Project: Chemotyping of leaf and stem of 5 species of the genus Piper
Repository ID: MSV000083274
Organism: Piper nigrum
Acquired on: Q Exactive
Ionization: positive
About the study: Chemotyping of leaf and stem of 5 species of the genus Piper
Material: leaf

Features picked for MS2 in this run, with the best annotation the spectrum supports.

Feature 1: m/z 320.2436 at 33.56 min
57.0706 (5, C4H9+), 71.0135 (8, C3H3O2+), 80.9486 (3), 89.0239 (100, C3H5O3+), 145.0861 (83, C7H13O3+), 201.1489 (4, C11H21O3+), 303.2169 (10, C16H31O5+)
Assignment: Composition C16H34NO5+; not identified further.

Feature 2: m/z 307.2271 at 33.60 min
57.0707 (49, C4H9+), 71.0862 (55, C5H11+), 81.0705 (33, C6H9+), 85.1018 (32, C6H13+), 97.0653 (32, C6H9O+), 105.0702 (27, C8H9+), 107.0708 (55, C4H11O3+), 133.1014 (32, C10H13+), 275.2010 (100, C18H27O2+), 290.2774 (31)
Assignment: Composition C19H31O3+; not identified further.

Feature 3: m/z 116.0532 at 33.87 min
57.0707 (9, C4H9+), 58.0659 (4, C3H8N+), 59.9910 (62, CH2NS+), 60.0452 (81), 70.0659 (6, C4H8N+), 72.0286 (5), 83.9942 (6), 88.0222 (100, C3H6NS+), 92.9995 (27), 116.0532 (8, C5H10NS+ (precursor))
Assignment: Composition C5H10NS+; not identified further. Possibly formed in the source.

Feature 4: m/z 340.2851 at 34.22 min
60.0452 (11, C2H6NO+), 69.0706 (3, C5H9+), 81.0704 (3, C6H9+), 83.0860 (5, C6H11+), 97.1017 (5, C7H13+), 142.1592 (5, C9H20N+), 263.2367 (4, C18H31O+), 280.2634 (13, C18H34NO+), 298.2742 (39, C18H36NO2+), 340.2849 (100, C20H38NO3+ (precursor))
Assignment: Composition C20H38NO3+; not identified further.

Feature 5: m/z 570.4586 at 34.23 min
87.0447 (4), 89.0603 (100, C4H9O2+), 133.0861 (75, C6H13O3+), 177.1123 (25, C8H17O4+), 221.1384 (4), 283.1752 (4), 327.2015 (3), 371.2279 (69, C16H35O9+), 553.4316 (3), 570.4581 (25, C29H64NO9+ (precursor))
Assignment: Likely formula C29H60O9 ([M+NH4]+, ion C29H64NO9+). Class: Organooxygen compounds.
Possible structures for C29H60O9 [M+NH4]+ (probability): CCCCCCCCCCCC(C)OCCOCCOCCOCCOCCOCCOCCOCCO 0.26; CCCCCCCCCCCCCOCCOCCOCCOCCOCCOCCOCCOCCO 0.14; CCCCCCCCCCC(CC)OCCOCCOCCOCCOCCOCCOCCOCCO (in silico) 0.04; CCCCCCC(CCCCCC)OCCOCCOCCOCCOCCOCCOCCOCCO (in silico) 0.03; none of these 0.53

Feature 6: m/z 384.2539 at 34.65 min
57.0707 (5, C4H9+), 86.0971 (27, C5H12N+), 131.0495 (5, C9H7O+), 135.0443 (64, C8H7O2+), 161.0599 (9, C10H9O2+), 175.0756 (4, C11H11O2+), 187.0757 (8, C12H11O2+), 283.1696 (15, C19H23O2+), 311.1644 (4, C20H23O3+), 384.2537 (100, C24H34NO3+ (precursor))
Assignment: guineensine, C24H33NO3, [M+H]+, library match (level 2). SMILES CC(C)CNC(=O)C=CC=CCCCCCCC=Cc1ccc2c(c1)OCO2 Chain, branch and double-bond positions are not determined.

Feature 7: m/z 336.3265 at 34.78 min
69.0706 (29, C5H9+), 81.0706 (52, C6H9+), 83.0862 (35, C6H11+), 89.0602 (37), 95.0861 (43, C7H11+), 109.1015 (42, C8H13+), 151.0964 (56), 301.2887 (33, C22H37+), 319.3008 (100, C22H39O+), 336.3259 (78, C22H42NO+ (precursor))
Assignment: Composition C22H42NO+; not identified further.

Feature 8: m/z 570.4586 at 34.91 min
57.0708 (5, C4H9+), 71.0862 (6, C5H11+), 85.1017 (4, C6H13+), 89.0603 (100, C4H9O2+), 133.0862 (70, C6H13O3+), 177.1124 (28, C8H17O4+), 221.1386 (4, C10H21O5+), 371.2278 (59, C16H35O9+), 553.4324 (13, C29H61O9+), 570.4581 (29, C29H64NO9+ (precursor))
Assignment: Level 3: related to the [M+NH4]+ ion of Polidocanol, CCCCCCCCCCCCOCCOCCOCCOCCOCCOCCOCCOCCOCCO, with -CH2O (-30.0106 Da). Formula C29H60O9, [M+NH4]+. The link is tentative.

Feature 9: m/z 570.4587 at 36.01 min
59.0500 (5, C3H7O+), 89.0603 (100, C4H9O2+), 133.0862 (74, C6H13O3+), 177.1121 (25, C8H17O4+), 371.2279 (67, C16H35O9+), 553.4310 (3), 570.4579 (23, C29H64NO9+ (precursor))
Assignment: Likely formula C29H60O9 ([M+NH4]+, ion C29H64NO9+).
Possible structures for C29H60O9 [M+NH4]+ (probability): CCCCCCCCCCCC(C)OCCOCCOCCOCCOCCOCCOCCOCCO 0.26; CCCCCCCCCCCCCOCCOCCOCCOCCOCCOCCOCCOCCO 0.14; CCCCCCCCCCC(CC)OCCOCCOCCOCCOCCOCCOCCOCCO (in silico) 0.04; CCCCCCC(CCCCCC)OCCOCCOCCOCCOCCOCCOCCOCCO (in silico) 0.03; none of these 0.53

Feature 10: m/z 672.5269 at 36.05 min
87.0446 (6, C4H7O2+), 89.0603 (100, C4H9O2+), 133.0862 (68, C6H13O3+), 177.1124 (20, C8H17O4+), 221.1383 (3), 459.2802 (40, C20H43O11+), 672.5261 (22, C34H74NO11+ (precursor))
Assignment: Likely formula C34H70O11 ([M+NH4]+, ion C34H74NO11+). Class: Organooxygen compounds.
Possible structures for C34H70O11 [M+NH4]+ (probability): CCCCCCCCCCCCCCOCCOCCOCCOCCOCCOCCOCCOCCOCCOCCO 0.28; CCCCCCCCCCCCC(C)OCCOCCOCCOCCOCCOCCOCCOCCOCCOCCO (in silico) 0.05; none of these 0.67

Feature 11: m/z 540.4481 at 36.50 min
89.0604 (100), 133.0862 (82), 177.1124 (23), 221.1385 (4), 239.1492 (4, C10H23O6+), 283.1753 (4, C12H27O7+), 327.2017 (91, C14H31O8+), 523.4219 (4, C28H59O8+), 540.4483 (20, C28H62NO8+ (precursor))
Assignment: Likely formula C28H58O8 ([M+NH4]+, ion C28H62NO8+). Class: Organooxygen compounds.
Possible structures for C28H58O8 [M+NH4]+ (probability): CCCCCCCCCCCCCCOCCOCCOCCOCCOCCOCCOCCO 0.59; none of these 0.41

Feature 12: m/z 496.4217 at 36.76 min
89.0603 (84), 133.0861 (61), 177.1123 (20), 195.1229 (4, C8H19O5+), 239.1491 (4), 283.1753 (100, C12H27O7+), 479.3949 (8, C26H55O7+), 496.4215 (11, C26H58NO7+ (precursor))
Assignment: Likely formula C26H54O7 ([M+NH4]+, ion C26H58NO7+). Class: Organooxygen compounds.
Possible structures for C26H54O7 [M+NH4]+ (probability): 3,6,9,12,15,18-Hexaoxadotriacontan-1-ol, CCCCCCCCCCCCCCOCCOCCOCCOCCOCCOCCO 0.30; CCCCCCCCCCCCC(C)OCCOCCOCCOCCOCCOCCO (in silico) 0.07; none of these 0.63

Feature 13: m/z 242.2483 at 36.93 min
60.0452 (13, C2H6NO+), 69.0705 (3, C5H9+), 80.9484 (2), 83.0862 (3, C6H11+), 84.0814 (1, C5H10N+), 102.0917 (2, C5H12NO+), 116.1073 (1, C6H14NO+), 158.1541 (1, C9H20NO+), 224.2368 (1, C15H30N+), 242.2480 (100, C15H32NO+ (precursor))
Assignment: Likely formula C15H31NO ([M+H]+, ion C15H32NO+).
Possible structures for C15H31NO [M+H]+ (probability): 2-aminopentadec-4-en-1-ol, CCCCCCCCCCC=CCC(N)CO 0.28; N-tridecylacetamide, CCCCCCCCCCCCCNC(C)=O 0.07; none of these 0.65

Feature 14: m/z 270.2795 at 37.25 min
57.0707 (7, C4H9+), 60.0452 (1), 71.0863 (10, C5H11+), 80.9485 (2), 89.0604 (1), 133.0862 (1), 134.0605 (1), 158.1541 (22, C9H20NO+), 270.2793 (100, C17H36NO+ (precursor))
Assignment: Likely formula C17H35NO ([M+H]+, ion C17H36NO+).
Possible structures for C17H35NO [M+H]+ (probability): N,N-bis(2-ethylhexyl)formamide, CCCCC(CC)CN(C=O)CC(CC)CCCC 0.28; N,N-dioctylformamide, CCCCCCCCN(C=O)CCCCCCCC 0.06; N-octylnonanamide, CCCCCCCCNC(=O)CCCCCCCC 0.04; none of these 0.62

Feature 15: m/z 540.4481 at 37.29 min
57.0706 (5, C4H9+), 71.0862 (8, C5H11+), 85.1016 (7, C6H13+), 89.0603 (100), 133.0861 (82), 177.1122 (21), 239.1490 (4), 327.2015 (74, C14H31O8+), 523.4221 (20, C28H59O8+), 540.4500 (21, C28H62NO8+ (precursor))
Assignment: Likely formula C28H58O8 ([M+NH4]+, ion C28H62NO8+). Class: Organooxygen compounds.
Possible structures for C28H58O8 [M+NH4]+ (probability): CCCCCCCCCCCCCCOCCOCCOCCOCCOCCOCCOCCO 0.59; none of these 0.41

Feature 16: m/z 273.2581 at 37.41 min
95.0861 (43, C7H11+), 107.0859 (29, C8H11+), 109.1018 (49, C8H13+), 121.1017 (34, C9H13+), 123.1171 (51, C9H15+), 149.1329 (52, C11H17+), 161.1331 (32, C12H17+), 163.1484 (34, C12H19+), 217.1962 (42, C16H25+), 273.2579 (100, C20H33+ (precursor))
Assignment: Composition C20H33+; not identified further.

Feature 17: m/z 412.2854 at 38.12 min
86.0971 (24, C5H12N+), 123.0445 (6, C7H7O2+), 131.0493 (4, C9H7O+), 135.0443 (65, C8H7O2+), 149.0600 (5, C9H9O2+), 161.0599 (11, C10H9O2+), 175.0757 (4, C11H11O2+), 311.2010 (7, C21H27O2+), 339.1957 (31, C22H27O3+), 412.2850 (100, C26H38NO3+ (precursor))
Assignment: C26H37NO3, seen as [M+H]+. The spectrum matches Brachystamide b, CC(C)CNC(=O)C=CC=CCCCCCCCCC=Cc1ccc2c(c1)OCO2 (MSI level 2). Branching and double-bond position are not determined by this spectrum.

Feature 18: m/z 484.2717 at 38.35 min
91.0548 (10, C7H7+), 93.0705 (5, C7H9+), 105.0340 (100, C7H5O+), 169.1018 (3), 183.1172 (3), 225.1640 (15, C17H21+), 243.1747 (13, C17H23O+)
Assignment: Likely formula C28H34O6 ([M+NH4]+, ion C28H38NO6+).

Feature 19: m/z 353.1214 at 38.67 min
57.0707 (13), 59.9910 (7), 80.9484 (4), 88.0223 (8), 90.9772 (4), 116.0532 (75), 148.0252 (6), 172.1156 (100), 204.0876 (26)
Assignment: Not annotated.

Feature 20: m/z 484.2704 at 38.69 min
91.0549 (15, C7H7+), 93.0705 (6, C7H9+), 107.0861 (4, C8H11+), 121.1016 (5, C9H13+), 135.1172 (12, C10H15+), 141.0701 (10, C11H9+), 155.0858 (5, C12H11+), 169.1015 (22, C13H13+), 183.1171 (4, C14H15+), 225.1640 (100, C17H21+)
Assignment: Likely formula C28H34O6 ([M+NH4]+, ion C28H38NO6+).

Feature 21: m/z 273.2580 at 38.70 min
81.0704 (33, C6H9+), 95.0861 (40, C7H11+), 109.1016 (47, C8H13+), 121.1016 (30, C9H13+), 123.1172 (49, C9H15+), 149.1327 (65, C11H17+), 161.1328 (30, C12H17+), 163.1484 (45, C12H19+), 217.1954 (39, C16H25+), 273.2579 (100, C20H33+ (precursor))
Assignment: Composition C20H33+; not identified further.

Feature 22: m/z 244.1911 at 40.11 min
81.0705 (58, C6H9+), 83.0861 (31, C6H11+), 93.0705 (28, C7H9+), 95.0861 (52, C7H11+), 107.0860 (36, C8H11+), 107.9673 (47), 121.1015 (27, C9H13+), 163.1482 (45, C12H19+), 209.1537 (39, C13H21O2+), 226.1804 (100, C13H24NO2+)
Assignment: Level 3: related to the [M+H]+ ion of Brassylic acid, O=C(O)CCCCCCCCCCCC(=O)O, with +HN -O (-0.9840 Da). Formula C13H25NO3, [M+H]+. The link is tentative.

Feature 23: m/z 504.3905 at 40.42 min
71.0863 (6, C5H11+), 83.0861 (17, C6H11+), 95.0860 (5, C7H11+), 111.0809 (12, C7H11O+), 157.0859 (14, C8H13O3+), 175.0968 (19, C8H15O4+), 213.1122 (56, C11H17O4+), 231.1227 (25, C11H19O5+), 313.2740 (32, C19H37O3+), 469.3528 (100, C27H49O6+)
Assignment: Likely formula C27H50O7 ([M+NH4]+, ion C27H54NO7+). Class: Glycerolipids.

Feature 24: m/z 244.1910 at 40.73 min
81.0705 (62, C6H9+), 83.0862 (53, C6H11+), 95.0862 (39, C7H11+), 97.1017 (43, C7H13+), 107.0860 (33, C8H11+), 107.9673 (28), 121.1016 (28, C9H13+), 163.1483 (100, C12H19+), 181.1589 (89, C12H21O+), 226.1803 (62, C13H24NO2+)
Assignment: Likely formula C13H25NO3 ([M+H]+, ion C13H26NO3+). Class: Fatty Acyls.
Possible structures for C13H25NO3 [M+H]+ (probability): 13-amino-13-oxotridecanoic acid, NC(=O)CCCCCCCCCCCC(=O)O (in silico) 0.13; none of these 0.87

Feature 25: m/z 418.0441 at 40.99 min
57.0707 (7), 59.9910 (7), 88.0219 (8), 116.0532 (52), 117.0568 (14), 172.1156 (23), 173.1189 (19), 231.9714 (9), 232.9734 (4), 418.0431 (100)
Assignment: No confident match or formula.

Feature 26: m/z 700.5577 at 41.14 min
57.0707 (18, C4H9+), 71.0862 (22, C5H11+), 73.0655 (9, C4H9O+), 85.1018 (20, C6H13+), 89.0603 (100, C4H9O2+), 117.0912 (10, C6H13O2+), 133.0861 (53, C6H13O3+), 177.1125 (18, C8H17O4+), 683.5300 (18, C36H75O11+), 700.5577 (32, C36H78NO11+ (precursor))
Assignment: Likely formula C36H74O11 ([M+NH4]+, ion C36H78NO11+). Class: Organooxygen compounds.
Possible structures for C36H74O11 [M+NH4]+ (probability): CCCCCCCCCCCCCCCCOCCOCCOCCOCCOCCOCCOCCOCCOCCOCCO 0.50; none of these 0.50

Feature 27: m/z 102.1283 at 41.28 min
58.0659 (4, C3H8N+), 60.0452 (3), 61.0404 (4), 72.0815 (2, C4H10N+), 74.0607 (3), 74.0971 (11, C4H12N+), 102.1282 (100, C6H16N+ (precursor))
Assignment: Composition C6H16N+; not identified further. Class: Organonitrogen compounds. Possibly formed in the source.

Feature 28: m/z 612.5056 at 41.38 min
57.0707 (17, C4H9+), 71.0862 (23, C5H11+), 85.1018 (15, C6H13+), 89.0603 (100), 97.1018 (8, C7H13+), 133.0862 (56), 177.1123 (19), 313.3101 (8, C20H41O2+), 595.4788 (36, C32H67O9+), 612.5052 (32, C32H70NO9+ (precursor))
Assignment: Likely formula C32H66O9 ([M+NH4]+, ion C32H70NO9+).
Possible structures for C32H66O9 [M+NH4]+ (probability): CCCCCCCCCCCCCCCCOCCOCCOCCOCCOCCOCCOCCOCCO 0.49; none of these 0.51

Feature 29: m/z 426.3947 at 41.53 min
57.0707 (15, C4H9+), 71.0863 (17, C5H11+), 85.1018 (10, C6H13+), 138.1280 (25, C9H16N+), 166.1227 (15, C10H16NO+), 184.1335 (100, C10H18NO2+), 240.2689 (6, C16H34N+), 242.2843 (22, C16H36N+), 408.3840 (81, C26H50NO2+), 426.3946 (32, C26H52NO3+ (precursor))
Assignment: Likely formula C26H51NO3 ([M+H]+, ion C26H52NO3+). Class: Fatty Acyls.
Possible structures for C26H51NO3 [M+H]+ (probability): CCCCCCCCCCCCCCCCNC(=O)CCCCCCCCC(=O)O (in silico) 0.20; none of these 0.80

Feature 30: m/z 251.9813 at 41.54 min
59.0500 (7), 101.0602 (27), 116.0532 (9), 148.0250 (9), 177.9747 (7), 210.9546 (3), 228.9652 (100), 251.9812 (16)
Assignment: Unknown.

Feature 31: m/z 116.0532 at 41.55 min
57.0706 (3), 59.9910 (64, CH2NS+), 60.0452 (32), 88.0222 (100, C3H6NS+), 116.0533 (9, C5H10NS+ (precursor))
Assignment: Composition C5H10NS+; not identified further. Possibly formed in the source.

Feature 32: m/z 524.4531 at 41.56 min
57.0707 (16, C4H9+), 71.0862 (20, C5H11+), 85.1018 (19, C6H13+), 89.0603 (100), 133.0862 (55), 177.1124 (20), 283.1753 (15, C12H27O7+), 313.3102 (7), 507.4261 (73, C28H59O7+), 524.4509 (15, C28H62NO7+ (precursor))
Assignment: Likely formula C28H58O7 ([M+NH4]+, ion C28H62NO7+). Class: Organooxygen compounds.
Possible structures for C28H58O7 [M+NH4]+ (probability): CCCCCCCCCCCCCCCCOCCOCCOCCOCCOCCOCCO 0.49; none of these 0.51

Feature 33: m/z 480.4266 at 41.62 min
57.0707 (17, C4H9+), 71.0862 (24, C5H11+), 85.1018 (20, C6H13+), 89.0603 (100), 97.1016 (6, C7H13+), 133.0861 (56), 151.0964 (6, C6H15O4+), 177.1121 (11), 239.1487 (23, C10H23O6+), 463.3994 (92, C26H55O6+)
Assignment: Likely formula C26H54O6 ([M+NH4]+, ion C26H58NO6+). Class: Organooxygen compounds.
Possible structures for C26H54O6 [M+NH4]+ (probability): 2-[2-[2-[2-(2-hexadecoxyethoxy)ethoxy]ethoxy]ethoxy]ethanol, CCCCCCCCCCCCCCCCOCCOCCOCCOCCOCCO 0.48; none of these 0.52

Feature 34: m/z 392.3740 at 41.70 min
57.0707 (76, C4H9+), 59.0499 (51, C3H7O+), 71.0862 (100, C5H11+), 85.1018 (67, C6H13+), 89.0603 (24), 117.0914 (32, C6H13O2+), 149.0234 (17), 151.0966 (20, C6H15O4+), 183.2108 (17, C13H27+), 375.3473 (54, C22H47O4+)
Assignment: Likely formula C22H46O4 ([M+NH4]+, ion C22H50NO4+). Class: Organooxygen compounds.
Possible structures for C22H46O4 [M+NH4]+ (probability): CCCCCCCCCCCCCOCC(C)OCC(C)OCC(C)O (in silico) 0.10; none of these 0.90

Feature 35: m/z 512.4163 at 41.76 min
89.0603 (100, C4H9O2+), 133.0861 (90, C6H13O3+), 172.1151 (7), 177.1123 (20, C8H17O4+), 239.1484 (4, C10H23O6+), 283.1755 (6, C12H27O7+), 327.2015 (91, C14H31O8+), 471.1058 (12), 495.3907 (8, C26H55O8+), 512.4178 (22, C26H58NO8+ (precursor))
Assignment: Likely formula C26H54O8 ([M+NH4]+, ion C26H58NO8+). Class: Organooxygen compounds.
Possible structures for C26H54O8 [M+NH4]+ (probability): Dodecylheptaglycol, CCCCCCCCCCCCOCCOCCOCCOCCOCCOCCOCCO 0.30; CCCCCCCCCCC(C)OCCOCCOCCOCCOCCOCCOCCO (in silico) 0.05; none of these 0.65

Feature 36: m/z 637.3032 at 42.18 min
459.2175 (3, C29H31O5+), 485.2337 (3), 535.2708 (5, C33H35N4O3+), 545.2554 (68, C34H33N4O3+), 563.2664 (4, C34H35N4O4+), 573.2501 (14, C35H33N4O4+), 605.2766 (39, C36H37N4O5+), 637.3029 (100, C37H41N4O6+ (precursor))
Assignment: Likely formula C37H40N4O6 ([M+H]+, ion C37H41N4O6+). Class: Tetrapyrroles and derivatives.
Possible structures for C37H40N4O6 [M+H]+ (probability): C=Cc1c(C)c2cc3nc(c(CC(=O)OC)c4nc(cc5[nH]c(cc1[nH]2)c(C)c5CC)C(C)=C4C(=O)OC)C(=CCC(=O)OC)C3C 0.26; C=Cc1c(C)c2cc3nc(c(CCC(=O)OC)c4nc(cc5[nH]c(cc1[nH]2)c(C)c5CC)C(C)=C4C(=O)OC)C(CCC(=O)O)=C3C 0.03; none of these 0.71

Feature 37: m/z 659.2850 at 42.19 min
57.0707 (10, C4H9+), 71.0863 (12, C5H11+), 73.0656 (8, C4H9O+), 85.1018 (9, C6H13+), 87.0447 (11, C4H7O2+), 89.0603 (75), 133.0862 (41), 177.1124 (17), 628.2662 (9, C36H37N4NaO5+•), 659.2847 (100, C37H40N4NaO6+ (precursor))
Assignment: Likely formula C37H40N4O6 ([M+Na]+, ion C37H40N4NaO6+). Class: Tetrapyrroles and derivatives. This ion alone may not settle the call.

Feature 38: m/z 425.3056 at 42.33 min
69.0706 (18, C5H9+), 81.0705 (91, C6H9+), 95.0860 (51, C7H11+), 109.1016 (38, C8H13+), 121.1015 (19, C9H13+), 123.1171 (19, C9H15+), 137.1326 (19, C10H17+), 149.1326 (23, C11H17+), 167.0704 (100, C9H11O3+), 207.1017 (17, C12H15O3+)
Assignment: Composition C28H41O3+; not identified further. Class: Prenol lipids.
